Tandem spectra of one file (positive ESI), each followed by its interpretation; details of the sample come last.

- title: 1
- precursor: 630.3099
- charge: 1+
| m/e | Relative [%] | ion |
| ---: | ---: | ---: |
| 86.0600 | 30 | C4H8NO+ |
| 86.0963 | 16 | C5H12N+ |
| 131.0814 | 5 | C5H11N2O2+ |
| 143.0814 | 16 | C6H11N2O2+ |
| 171.0764 | 75 | C7H11N2O3+ |
| 188.1029 | 36 | C7H14N3O3+ |
| 189.0869 | 100 | C7H13N2O4+ |
| 254.1135 | 4 | C11H16N3O4+ |
| 256.1655 | 17 | C12H22N3O3+ |
| 284.1607 | 43 | C13H22N3O4+ |
| 302.1713 | 8 |  |
| 311.1349 | 6 |  |
| 329.1454 | 13 |  |
| 341.1818 | 5 |  |
| 396.2245 | 8 |  |
| 414.2350 | 15 |  |
| 424.2192 | 39 |  |
| 442.2293 | 46 |  |
| 472.2394 | 27 | C20H34N5O8+ |
-> C26H44N7O11+; most likely C26H43N7O11 as [M+H]+. No structure assigned. Likely class: Carboxylic acids and derivatives. It comes off at 2.3 min.

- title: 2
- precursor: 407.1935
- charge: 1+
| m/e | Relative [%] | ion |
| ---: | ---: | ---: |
| 68.0495 | 6 | C4H6N+ |
| 86.0600 | 100 | C4H8NO+ |
| 114.0550 | 4 | C5H8NO2+ |
| 120.0808 | 43 | C8H10N+ |
| 143.0816 | 20 | C6H11N2O2+ |
| 147.0765 | 9 | C5H11N2O3+ |
| 171.0765 | 32 | C7H11N2O3+ |
| 208.1162 | 5 |  |
| 233.1288 | 16 | C13H17N2O2+ |
| 260.1243 | 92 | C10H18N3O5+ |
| 261.1236 | 11 | C14H17N2O3+ |
| 407.1925 | 5 | C19H27N4O6+ (precursor) |
-> C19H27N4O6+; most likely C19H26N4O6 as [M+H]+. No structure assigned. Likely class: Carboxylic acids and derivatives. It comes off at 2.3 min.
Possible structures for C19H26N4O6 [M+H]+ (probability): CC(NC(=O)CNC(=O)C1CC(O)CN1C(=O)C(N)Cc1ccccc1)C(=O)O (in silico) 20% | none of these 80%

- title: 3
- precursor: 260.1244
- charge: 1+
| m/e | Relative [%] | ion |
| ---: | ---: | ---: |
| 68.0499 | 15 | C4H6N+ |
| 86.0606 | 100 | C4H8NO+ |
| 143.0828 | 12 |  |
| 171.0781 | 5 |  |
-> C10H18N3O5+; most likely C10H17N3O5 as [M+H]+. No structure assigned. Likely class: Carboxylic acids and derivatives. It comes off at 2.3 min.
Possible structures for C10H17N3O5 [M+H]+ (probability): CC(NC(=O)CNC(=O)C1CC(O)CN1)C(=O)O (in silico) 22% | none of these 78%

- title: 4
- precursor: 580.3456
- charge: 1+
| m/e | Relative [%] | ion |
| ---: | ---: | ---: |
| 86.0964 | 18 | C5H12N+ |
| 110.0713 | 100 | C5H8N3+ |
| 156.0769 | 10 | C6H10N3O2+ |
| 178.1342 | 16 | C10H16N3+ |
| 193.1087 | 7 | C9H13N4O+ |
| 195.0879 | 9 | C8H11N4O2+ |
| 199.1808 | 17 | C11H23N2O+ |
| 211.1194 | 21 | C9H15N4O2+ |
| 227.1760 | 8 | C12H23N2O2+ |
| 235.1195 | 29 | C11H15N4O2+ |
| 239.1144 | 40 | C10H15N4O3+ |
| 253.1301 | 22 | C11H17N4O3+ |
| 257.1250 | 7 | C10H17N4O4+ |
| 291.2190 | 9 | C16H27N4O+ |
| 319.2136 | 7 | C17H27N4O2+ |
| 354.1780 | 13 | C15H24N5O5+ |
| 362.1829 | 6 | C17H24N5O4+ |
| 419.2776 | 6 | C21H35N6O3+ |
| 437.2883 | 17 |  |
| 447.2725 | 8 |  |
| 465.2826 | 23 | C22H37N6O5+ |
| 580.3460 | 30 | C27H46N7O7+ (precursor) |
-> C27H46N7O7+; most likely C27H45N7O7 as [M+H]+. No structure assigned. Likely class: Polypeptides. It comes off at 2.3 min.

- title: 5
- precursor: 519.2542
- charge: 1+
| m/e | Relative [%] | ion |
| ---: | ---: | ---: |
| 70.0649 | 4 | C4H8N+ |
| 235.1078 | 7 | C12H15N2O3+ |
| 248.1367 | 6 | C11H19N3NaO2+ |
| 266.1117 | 4 | C10H17N3NaO4+ |
| 305.1587 | 6 |  |
| 333.1535 | 4 | C14H22N4NaO4+ |
| 334.1760 | 3 | C17H24N3O4+ |
| 351.1639 | 19 |  |
| 448.2168 | 72 | C19H31N5NaO6+ loss of C3H5NO |
| 519.2532 | 100 | C22H36N6NaO7+ (precursor) |
-> C22H36N6NaO7+; most likely C22H36N6O7 as [M+Na]+. No structure assigned. Likely class: Polypeptides. It comes off at 2.4 min.
Possible structures for C22H36N6O7 [M+Na]+ (probability): CC(NC(=O)C1CCCN1C(=O)CNC(=O)C(NC(=O)C1CCCN1C(=O)CN)C(C)C)C(=O)O 38% | none of these 62%

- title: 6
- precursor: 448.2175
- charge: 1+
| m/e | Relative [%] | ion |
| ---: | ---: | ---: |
| 70.0651 | 15 | C4H8N+ |
| 84.0807 | 4 | C5H10N+ |
| 86.0964 | 4 | C5H12N+ |
| 127.0865 | 14 | C6H11N2O+ |
| 129.1022 | 8 | C6H13N2O+ |
| 145.0972 | 6 | C6H13N2O2+ |
| 155.0813 | 4 | C7H11N2O2+ |
| 195.0741 | 8 | C7H12N2NaO3+ |
| 221.1286 | 9 | C12H17N2O2+ |
| 222.1319 | 14 | C8H17N5NaO+ |
| 226.1554 | 4 | C11H20N3O2+ |
| 248.1371 | 24 | C11H19N3NaO2+ |
| 250.1265 | 3 | C9H17N5NaO2+ |
| 276.1323 | 7 | C12H19N3NaO3+ |
| 294.1430 | 9 | C12H21N3NaO4+ |
| 305.1586 | 9 | C13H22N4NaO3+ |
| 333.1529 | 3 | C14H22N4NaO4+ |
| 351.1639 | 66 | C14H24N4NaO5+ loss of C5H7NO |
| 448.2163 | 100 | C19H31N5NaO6+ (precursor) |
-> C19H31N5NaO6+; most likely C19H31N5O6 as [M+Na]+. No structure assigned. It comes off at 2.4 min.
Possible structures for C19H31N5O6 [M+Na]+ (probability): CC(C)C(NC(=O)C1CCCN1C(=O)CN)C(=O)NCC(=O)N1CCCC1C(=O)O 49% | none of these 51%

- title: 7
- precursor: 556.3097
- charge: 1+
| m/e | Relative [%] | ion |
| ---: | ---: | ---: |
| 72.0808 | 20 | C4H10N+ |
| 127.0866 | 24 | C6H11N2O+ |
| 129.1022 | 12 | C6H13N2O+ |
| 130.0498 | 5 | C5H8NO3+ |
| 147.0764 | 17 | C5H11N2O3+ |
| 155.0814 | 14 | C7H11N2O2+ |
| 157.0969 | 4 | C7H13N2O2+ |
| 227.1026 | 6 | C10H15N2O4+ |
| 244.1291 | 100 | C10H18N3O4+ |
| 301.1508 | 54 | C12H21N4O5+ |
| 400.2187 | 16 | C17H30N5O6+ |
| 556.3096 | 4 | C24H42N7O8+ (precursor) |
-> C24H42N7O8+; most likely C24H41N7O8 as [M+H]+. No structure assigned. It comes off at 2.4 min.

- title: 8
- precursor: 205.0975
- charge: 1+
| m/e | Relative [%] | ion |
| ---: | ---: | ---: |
| 118.0654 | 57 | C8H8N+ loss of C3H5NO2 |
| 120.0810 | 17 | C8H10N+ loss of C3H3NO2 |
| 132.0811 | 15 | C9H10N+ loss of C2H3NO2 |
| 142.0656 | 5 | C10H8N+ loss of CH5NO2 |
| 143.0734 | 6 |  |
| 144.0811 | 25 | C10H10N+ loss of CH3NO2 |
| 146.0603 | 100 | C9H8NO+ loss of C2H5NO |
| 159.0921 | 8 | C10H11N2+ loss of CH2O2 |
| 170.0605 | 6 | C11H8NO+ loss of H2O + NH3 |
| 188.0711 | 27 | C11H10NO2+ loss of NH3 |
-> The ion is C11H13N2O2+. Likely class: Indoles and derivatives. Possibly formed in the source. It comes off at 2.4 min.

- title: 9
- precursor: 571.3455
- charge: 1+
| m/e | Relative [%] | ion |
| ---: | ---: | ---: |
| 86.0966 | 8 | C5H12N+ |
| 127.0868 | 79 | C6H11N2O+ |
| 155.0818 | 43 | C7H11N2O2+ |
| 229.1553 | 22 | C11H21N2O3+ |
| 268.1663 | 4 | C13H22N3O3+ |
| 269.1504 | 6 |  |
| 286.1768 | 100 | C13H24N3O4+ |
-> The ion is C26H47N6O8+. It comes off at 2.4 min.

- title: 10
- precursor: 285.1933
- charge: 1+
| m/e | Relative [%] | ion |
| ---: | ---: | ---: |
| 70.0650 | 100 | C4H8N+ |
| 86.0963 | 12 | C5H12N+ |
| 115.0866 | 23 | C5H11N2O+ |
| 127.0866 | 32 | C6H11N2O+ |
| 143.1181 | 5 | C7H15N2O+ |
| 155.0817 | 4 | C7H11N2O2+ |
-> C13H25N4O3+; most likely C13H24N4O3 as [M+H]+. No structure assigned. It comes off at 2.4 min.

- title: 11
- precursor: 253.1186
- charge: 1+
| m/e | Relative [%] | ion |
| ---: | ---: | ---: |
| 60.0445 | 76 | C2H6NO+ |
| 120.0808 | 100 | C8H10N+ |
| 166.0864 | 25 | C9H12NO2+ loss of C3H5NO2 |
-> C12H16N2O4, [M+H]+: Ser-phe or an isomer (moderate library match). NC(CO)C(=O)NC(Cc1ccccc1)C(=O)O. Compound class: Organic acids and derivatives / Carboxylic acids and derivatives. It comes off at 2.4 min.

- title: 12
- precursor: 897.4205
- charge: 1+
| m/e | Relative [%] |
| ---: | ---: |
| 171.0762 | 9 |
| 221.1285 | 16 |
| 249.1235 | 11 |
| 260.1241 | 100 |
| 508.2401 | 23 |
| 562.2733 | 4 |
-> No confident match or formula. It comes off at 2.4 min.

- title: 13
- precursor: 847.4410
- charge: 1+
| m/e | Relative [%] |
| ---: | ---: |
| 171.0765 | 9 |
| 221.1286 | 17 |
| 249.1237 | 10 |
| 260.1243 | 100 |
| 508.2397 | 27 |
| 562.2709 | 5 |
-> No confident match or formula. It comes off at 2.5 min.

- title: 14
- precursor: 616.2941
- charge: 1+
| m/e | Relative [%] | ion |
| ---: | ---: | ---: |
| 86.0600 | 22 | C4H8NO+ |
| 86.0963 | 35 | C5H12N+ |
| 127.0866 | 5 | C6H11N2O+ |
| 143.0815 | 18 | C6H11N2O2+ |
| 143.1178 | 10 | C7H15N2O+ |
| 145.0607 | 4 | C5H9N2O3+ |
| 145.0971 | 6 | C6H13N2O2+ |
| 171.0765 | 86 | C7H11N2O3+ |
| 173.0558 | 9 | C6H9N2O4+ |
| 188.1035 | 12 | C7H14N3O3+ |
| 203.1392 | 14 | C9H19N2O3+ |
| 242.1501 | 23 | C11H20N3O3+ |
| 256.1658 | 17 | C12H22N3O3+ |
| 284.1608 | 43 |  |
| 299.1718 | 6 | C13H23N4O4+ |
| 312.1561 | 5 |  |
| 373.2083 | 100 |  |
| 396.1519 | 4 | C16H22N5O7+ |
| 412.2196 | 20 | C18H30N5O6+ |
| 414.1620 | 10 | C16H24N5O8+ |
| 499.2509 | 8 | C21H35N6O8+ |
| 527.2449 | 15 | C22H35N6O9+ loss of C3H7NO2 |
-> C25H42N7O11+; most likely C25H41N7O11 as [M+H]+. No structure assigned. It comes off at 2.5 min.

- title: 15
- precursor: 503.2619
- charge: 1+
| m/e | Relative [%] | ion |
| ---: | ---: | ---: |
| 86.0600 | 42 | C4H8NO+ |
| 115.0865 | 66 | C5H11N2O+ |
| 120.0807 | 42 | C8H10N+ |
| 143.0815 | 12 | C6H11N2O2+ |
| 150.0914 | 13 | C9H12NO+ |
| 171.0765 | 63 | C7H11N2O3+ |
| 173.0923 | 9 | C7H13N2O3+ |
| 186.1237 | 26 | C8H16N3O2+ |
| 204.1232 | 8 | C9H18NO4+ |
| 214.1189 | 11 | C9H16N3O3+ |
| 233.1288 | 32 | C13H17N2O2+ |
| 242.1138 | 100 | C10H16N3O4+ |
| 243.1454 | 9 | C10H19N4O3+ |
| 249.1599 | 58 | C14H21N2O2+ |
| 261.1236 | 26 | C14H17N2O3+ |
| 277.1552 | 28 | C15H21N2O3+ |
| 318.1451 | 35 | C16H20N3O4+ |
| 356.1930 | 55 | C15H26N5O5+ |
| 361.1870 | 37 | C18H25N4O4+ |
| 389.1826 | 31 | C19H25N4O5+ |
| 449.2394 | 8 | C22H33N4O6+ loss of C2H2N2 |
| 503.2604 | 32 | C24H35N6O6+ (precursor) |
-> C24H35N6O6+; most likely C24H34N6O6 as [M+H]+. No structure assigned. It comes off at 2.5 min.

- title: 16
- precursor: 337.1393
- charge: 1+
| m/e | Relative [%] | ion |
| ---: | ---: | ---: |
| 118.0650 | 9 | C8H8N+ |
| 130.0651 | 23 | C9H8N+ |
| 132.0807 | 28 | C9H10N+ |
| 142.0498 | 18 | C6H8NO3+ |
| 144.0807 | 26 | C10H10N+ |
| 146.0600 | 73 | C9H8NO+ |
| 156.0807 | 29 | C11H10N+ |
| 168.0808 | 18 | C12H10N+ |
| 170.0601 | 8 | C11H8NO+ |
| 183.0917 | 14 | C12H11N2+ |
| 188.0550 | 17 | C7H10NO5+ |
| 188.0707 | 100 | C11H10NO2+ |
| 202.0862 | 14 | C12H12NO2+ |
| 210.0914 | 7 | C14H12NO+ |
| 228.1014 | 10 | C14H14NO2+ |
| 229.0973 | 45 | C13H13N2O2+ |
| 246.1125 | 10 | C14H16NO3+ loss of C2H5NO3 |
| 271.1078 | 6 |  |
| 273.1235 | 5 | C15H17N2O3+ loss of CH2O2 + H2O |
| 301.1182 | 6 |  |
| 302.1022 | 21 | C16H16NO5+ loss of H2O + NH3 |
| 319.1285 | 4 |  |
-> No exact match. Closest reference: 1-beta-D-Glucopyranosyl-L-tryptophan, NC(Cc1cn(C2OC(CO)C(O)C(O)C2O)c2ccccc12)C(=O)O ([M+H]+ 367.1500), shifted by -30.0106 (-CH2O). So [M+H]+ of C16H20N2O6. The link is tentative. It comes off at 2.5 min.

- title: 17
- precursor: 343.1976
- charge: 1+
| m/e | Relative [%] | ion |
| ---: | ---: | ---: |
| 70.0652 | 100 | C4H8N+ |
| 86.0965 | 17 | C5H12N+ |
| 127.0867 | 98 | C6H11N2O+ |
| 155.0816 | 33 | C7H11N2O2+ |
| 183.1495 | 5 | C10H19N2O+ |
-> C15H27N4O5+; most likely C15H26N4O5 as [M+H]+. No structure assigned. It comes off at 2.5 min.

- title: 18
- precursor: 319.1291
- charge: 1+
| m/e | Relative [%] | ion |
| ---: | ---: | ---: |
| 101.0233 | 23 | C4H5O3+ |
| 118.0651 | 16 | C8H8N+ |
| 130.0651 | 81 | C9H8N+ |
| 132.0808 | 27 | C9H10N+ |
| 142.0499 | 33 | C6H8NO3+ |
| 144.0808 | 60 | C10H10N+ |
| 146.0600 | 92 | C9H8NO+ |
| 156.0807 | 100 | C11H10N+ |
| 160.0757 | 18 | C10H10NO+ |
| 168.0808 | 72 | C12H10N+ |
| 170.0602 | 27 | C11H8NO+ |
| 183.0917 | 41 | C12H11N2+ |
| 184.0758 | 22 | C12H10NO+ |
| 188.0548 | 20 | C7H10NO5+ |
| 188.0708 | 85 | C11H10NO2+ |
| 202.0863 | 52 | C12H12NO2+ |
| 210.0915 | 19 | C14H12NO+ |
| 228.1018 | 15 | C14H14NO2+ loss of C2H5NO3 |
| 229.0974 | 55 | C13H13N2O2+ loss of C3H6O3 |
| 246.1125 | 15 | C14H16NO3+ loss of C2H3NO2 |
| 271.1078 | 15 | C15H15N2O3+ loss of CH4O2 |
| 302.1023 | 33 | C16H16NO5+ loss of NH3 |
-> The ion is C16H19N2O5+. It comes off at 2.5 min.

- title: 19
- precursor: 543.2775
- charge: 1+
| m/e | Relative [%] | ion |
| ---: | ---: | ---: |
| 86.0600 | 27 | C4H8NO+ |
| 86.0963 | 30 | C5H12N+ |
| 127.0866 | 61 | C6H11N2O+ |
| 132.0655 | 32 | C5H10NO3+ |
| 143.0815 | 20 | C6H11N2O2+ |
| 155.0815 | 22 | C7H11N2O2+ |
| 171.0766 | 100 | C7H11N2O3+ |
| 188.1032 | 38 | C7H14N3O3+ |
| 195.1494 | 16 | C11H19N2O+ |
| 224.1034 | 14 | C10H14N3O3+ |
| 242.1140 | 14 | C10H16N3O4+ |
| 245.1502 | 12 |  |
| 256.1660 | 17 | C12H22N3O3+ |
| 281.1252 | 7 | C12H17N4O4+ |
| 284.1613 | 70 | C13H22N3O4+ |
| 299.1358 | 24 | C12H19N4O5+ |
| 366.2144 | 7 | C17H28N5O4+ |
| 384.2252 | 62 | C17H30N5O5+ |
| 394.2096 | 18 | C18H28N5O5+ |
| 412.2204 | 73 |  |
| 415.2202 | 38 |  |
| 543.2790 | 11 | C23H39N6O9+ (precursor) |
-> C23H39N6O9+; most likely C23H38N6O9 as [M+H]+. No structure assigned. It comes off at 2.5 min.

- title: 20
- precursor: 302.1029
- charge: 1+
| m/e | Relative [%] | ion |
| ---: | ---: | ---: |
| 68.0494 | 8 | C4H6N+ |
| 70.0650 | 16 | C4H8N+ |
| 72.0807 | 6 | C4H10N+ |
| 84.0806 | 6 | C5H10N+ |
| 86.0599 | 45 | C4H8NO+ |
| 86.0963 | 58 |  |
| 101.0233 | 13 | C4H5O3+ |
| 110.0712 | 6 |  |
| 130.0652 | 20 | C9H8N+ |
| 132.0656 | 100 | C5H10NO3+ |
| 143.1180 | 32 |  |
| 156.0810 | 13 | C11H10N+ |
| 168.0810 | 34 | C12H10N+ |
| 170.0604 | 32 | C11H8NO+ |
| 182.0602 | 6 | C12H8NO+ |
| 184.0760 | 21 | C12H10NO+ |
| 196.0761 | 7 | C13H10NO+ |
| 202.0869 | 6 | C12H12NO2+ |
| 212.0708 | 10 | C13H10NO2+ loss of C3H6O3 |
| 214.0872 | 6 | C13H12NO2+ loss of C3H4O3 |
| 229.0932 | 8 |  |
| 302.1045 | 11 | C16H16NO5+ (precursor) |
-> The ion is C16H16NO5+. This ion alone may not settle the call. It comes off at 2.5 min.

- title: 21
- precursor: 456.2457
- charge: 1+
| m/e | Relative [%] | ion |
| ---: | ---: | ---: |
| 70.0651 | 100 | C4H8N+ |
| 86.0600 | 18 | C4H8NO+ |
| 86.0963 | 33 | C5H12N+ |
| 116.0705 | 21 | C5H10NO2+ |
| 127.0865 | 37 | C6H11N2O+ |
| 132.0654 | 22 | C5H10NO3+ |
| 143.0814 | 12 | C6H11N2O2+ |
| 143.1178 | 10 | C7H15N2O+ |
| 155.0813 | 38 | C7H11N2O2+ |
| 171.0764 | 28 | C7H11N2O3+ |
| 173.0919 | 21 | C7H13N2O3+ |
| 183.1490 | 30 | C10H19N2O+ |
| 211.1440 | 8 | C11H19N2O2+ |
| 212.1028 | 74 | C9H14N3O3+ |
| 229.1182 | 9 | C10H17N2O4+ |
| 230.1137 | 34 | C9H16N3O4+ |
| 270.1446 | 11 | C12H20N3O4+ |
| 286.1395 | 31 | C12H20N3O5+ |
| 286.1761 | 14 | C13H24N3O4+ |
| 297.1918 | 57 |  |
| 325.1865 | 25 | C15H25N4O4+ |
| 353.2176 | 8 | C17H29N4O4+ |
-> C20H34N5O7+; most likely C20H33N5O7 as [M+H]+. No structure assigned. Likely class: Polypeptides. It comes off at 2.5 min.

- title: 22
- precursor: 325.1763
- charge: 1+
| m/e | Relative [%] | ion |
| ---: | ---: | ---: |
| 70.0651 | 70 | C4H8N+ |
| 71.0491 | 6 | C4H7O+ |
| 81.0335 | 47 | C5H5O+ |
| 96.0444 | 13 | C5H6NO+ |
| 99.0441 | 10 | C5H7O2+ |
| 108.0444 | 20 | C6H6NO+ |
| 114.0550 | 26 | C5H8NO2+ |
| 116.0706 | 21 | C5H10NO2+ |
| 117.0699 | 15 | C9H9+ |
| 122.0601 | 8 | C7H8NO+ |
| 124.0758 | 14 | C7H10NO+ |
| 126.0550 | 12 | C6H8NO2+ |
| 135.0805 | 19 | C9H11O+ |
| 164.1071 | 100 | C10H14NO+ |
| 166.1228 | 36 | C10H16NO+ |
| 170.0814 | 30 | C8H12NO3+ |
| 182.1178 | 45 | C10H16NO2+ |
| 183.1495 | 7 | C10H19N2O+ |
| 194.0813 | 17 | C10H12NO3+ |
| 210.1128 | 13 | C11H16NO3+ |
| 212.0921 | 16 | C10H14NO4+ |
| 307.1656 | 22 | C16H23N2O4+ loss of H2O |
-> The ion is C16H25N2O5+. It comes off at 2.6 min.

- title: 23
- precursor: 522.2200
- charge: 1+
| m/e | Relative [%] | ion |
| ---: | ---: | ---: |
| 86.0600 | 56 | C4H8NO+ |
| 120.0808 | 9 | C8H10N+ |
| 143.0816 | 18 | C6H11N2O2+ |
| 148.0605 | 4 | C5H10NO4+ |
| 171.0766 | 32 | C7H11N2O3+ |
| 177.1025 | 11 | C10H13N2O+ |
| 205.0821 | 13 | C7H13N2O5+ |
| 318.1298 | 100 | C12H20N3O7+ |
-> C23H32N5O9+; most likely C23H31N5O9 as [M+H]+. No structure assigned. Likely class: Carboxylic acids and derivatives. It comes off at 2.6 min.
Possible structures for C23H31N5O9 [M+H]+ (probability): NCC(=O)NC(Cc1ccccc1)C(=O)N1CC(O)CC1C(=O)NCC(=O)NC(CCC(=O)O)C(=O)O (in silico) 20% | none of these 80%

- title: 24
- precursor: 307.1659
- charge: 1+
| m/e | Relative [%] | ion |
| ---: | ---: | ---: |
| 70.0649 | 35 | C4H8N+ |
| 72.0806 | 8 | C4H10N+ |
| 81.0333 | 41 | C5H5O+ |
| 84.0805 | 6 | C5H10N+ |
| 86.0598 | 5 | C4H8NO+ |
| 86.0961 | 6 | C5H12N+ |
| 96.0442 | 15 | C5H6NO+ |
| 107.0852 | 7 | C8H11+ |
| 108.0442 | 29 | C6H6NO+ |
| 110.0598 | 7 | C6H8NO+ |
| 116.0705 | 10 | C5H10NO2+ |
| 117.0697 | 25 | C9H9+ |
| 120.0806 | 8 | C8H10N+ |
| 121.0842 | 6 |  |
| 122.0598 | 13 | C7H8NO+ |
| 135.0804 | 28 | C9H11O+ |
| 144.0445 | 8 | C9H6NO+ |
| 164.1071 | 100 | C10H14NO+ |
| 194.0815 | 15 | C10H12NO3+ |
| 210.1130 | 12 | C11H16NO3+ loss of C5H7NO |
| 214.0871 | 6 | C13H12NO2+ loss of C3H11NO2 |
| 307.1671 | 15 | C16H23N2O4+ (precursor) |
-> The ion is C16H23N2O4+. This ion alone may not settle the call. It comes off at 2.6 min.

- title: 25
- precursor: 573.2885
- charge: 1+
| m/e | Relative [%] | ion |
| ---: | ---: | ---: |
| 86.0601 | 27 | C4H8NO+ |
| 86.0964 | 33 | C5H12N+ |
| 127.0865 | 14 | C6H11N2O+ |
| 132.0656 | 21 | C5H10NO3+ |
| 143.0816 | 20 | C6H11N2O2+ |
| 155.0816 | 9 | C7H11N2O2+ |
| 171.0766 | 100 | C7H11N2O3+ |
| 183.1496 | 13 | C10H19N2O+ |
| 184.1526 | 8 |  |
| 188.1032 | 27 | C7H14N3O3+ |
| 244.1658 | 6 | C11H22N3O3+ |
| 245.1495 | 11 | C11H21N2O4+ |
| 256.1657 | 19 | C12H22N3O3+ |
| 284.1611 | 75 | C13H22N3O4+ |
| 301.1870 | 7 | C13H25N4O4+ |
| 311.1342 | 6 |  |
| 329.1460 | 11 | C13H21N4O6+ |
| 396.2260 | 6 |  |
| 414.2359 | 10 | C18H32N5O6+ |
| 415.2193 | 35 | C18H31N4O7+ |
| 424.2195 | 26 |  |
| 442.2299 | 24 | C19H32N5O7+ |
-> C24H41N6O10+; most likely C24H40N6O10 as [M+H]+. No structure assigned. Likely class: Carboxylic acids and derivatives. It comes off at 2.6 min.

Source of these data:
Source: Burkholderia
Instrument: Orbitrap ID-X
Study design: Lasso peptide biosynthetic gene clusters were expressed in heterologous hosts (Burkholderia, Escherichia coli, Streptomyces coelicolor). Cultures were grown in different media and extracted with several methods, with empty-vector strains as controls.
Sample metadata: extract: butanol; medium: 2S4G; method: Orbitrap ID-X LC-MS/MS
Data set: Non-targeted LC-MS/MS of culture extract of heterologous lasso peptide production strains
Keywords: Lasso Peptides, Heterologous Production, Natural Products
